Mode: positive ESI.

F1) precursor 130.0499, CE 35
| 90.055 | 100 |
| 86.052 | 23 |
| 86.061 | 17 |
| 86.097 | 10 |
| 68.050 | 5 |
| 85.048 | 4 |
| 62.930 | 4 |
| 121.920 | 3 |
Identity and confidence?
The ion is C5H8NO3+. Possibly formed in the source. Elutes at 514 s.

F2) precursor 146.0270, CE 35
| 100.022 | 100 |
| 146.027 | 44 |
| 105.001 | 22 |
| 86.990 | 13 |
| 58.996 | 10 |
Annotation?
Main product ions: 105.001 C3H5O2S+, 100.022 C4H6NS+. The ion is C5H8NO2S+. Possibly formed in the source. Elutes at 511 s.

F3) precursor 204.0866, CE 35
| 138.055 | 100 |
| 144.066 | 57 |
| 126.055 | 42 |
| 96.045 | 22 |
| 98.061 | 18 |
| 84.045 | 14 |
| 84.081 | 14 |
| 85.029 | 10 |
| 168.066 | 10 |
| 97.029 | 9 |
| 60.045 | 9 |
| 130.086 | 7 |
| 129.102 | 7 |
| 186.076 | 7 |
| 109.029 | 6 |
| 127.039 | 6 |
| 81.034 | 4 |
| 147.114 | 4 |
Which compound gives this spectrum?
Putatively N-acetylglucosamine (C8H15NO6, [M+H-H2O]+): CC(O)=NC1C(O)OC(CO)C(O)C1O Alternative with the same formula: N-Acetyl-D-Mannosamine (CC(=O)NC(C=O)C(O)C(O)C(O)CO). Elutes at 528 s.

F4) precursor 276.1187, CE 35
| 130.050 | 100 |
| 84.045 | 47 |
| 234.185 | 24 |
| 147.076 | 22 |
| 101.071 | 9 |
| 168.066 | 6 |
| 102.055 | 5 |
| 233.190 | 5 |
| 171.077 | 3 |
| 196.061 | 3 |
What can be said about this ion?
The ion is C10H18N3O6+. Elutes at 511 s.

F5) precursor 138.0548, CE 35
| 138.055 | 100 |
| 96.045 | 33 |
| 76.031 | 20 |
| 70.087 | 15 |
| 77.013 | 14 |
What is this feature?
The ion is C7H8NO2+. Elutes at 492 s.

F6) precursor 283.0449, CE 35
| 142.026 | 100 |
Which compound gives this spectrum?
The ion is C4H17N2O8P2+. Elutes at 537 s.

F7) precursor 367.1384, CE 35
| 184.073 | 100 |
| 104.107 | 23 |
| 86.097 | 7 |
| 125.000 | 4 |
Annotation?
The ion is C10H29N2O8P2+. Another ion of the same compound would help confirm this. Elutes at 498 s.

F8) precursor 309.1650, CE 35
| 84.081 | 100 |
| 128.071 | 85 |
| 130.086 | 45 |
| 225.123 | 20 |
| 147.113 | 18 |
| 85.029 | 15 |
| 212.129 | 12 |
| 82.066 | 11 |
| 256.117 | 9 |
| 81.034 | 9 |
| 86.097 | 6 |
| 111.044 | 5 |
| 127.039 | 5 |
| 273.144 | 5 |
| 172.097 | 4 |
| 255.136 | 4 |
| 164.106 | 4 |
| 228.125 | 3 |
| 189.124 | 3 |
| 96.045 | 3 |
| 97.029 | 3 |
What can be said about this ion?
C12H24N2O7, [M+H]+: fructosyl-lysine or an isomer (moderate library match). NC(CCCCNCC(=O)C(O)C(O)C(O)CO)C(=O)O. Elutes at 534 s.

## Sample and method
Sample origin: Mus musculus
MS platform: Thermo Q Exactive Orbitrap
Study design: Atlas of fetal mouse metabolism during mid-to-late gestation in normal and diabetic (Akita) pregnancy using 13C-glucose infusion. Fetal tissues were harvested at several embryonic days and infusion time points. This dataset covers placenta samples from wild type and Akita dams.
Genotype: wild type
Material: placenta
Method: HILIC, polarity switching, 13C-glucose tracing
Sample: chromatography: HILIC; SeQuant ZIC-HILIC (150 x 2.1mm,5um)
Study: Atlas of fetal metabolism during mid-to-late gestation and diabetic pregnancy. Dynamic Labelling experiment.
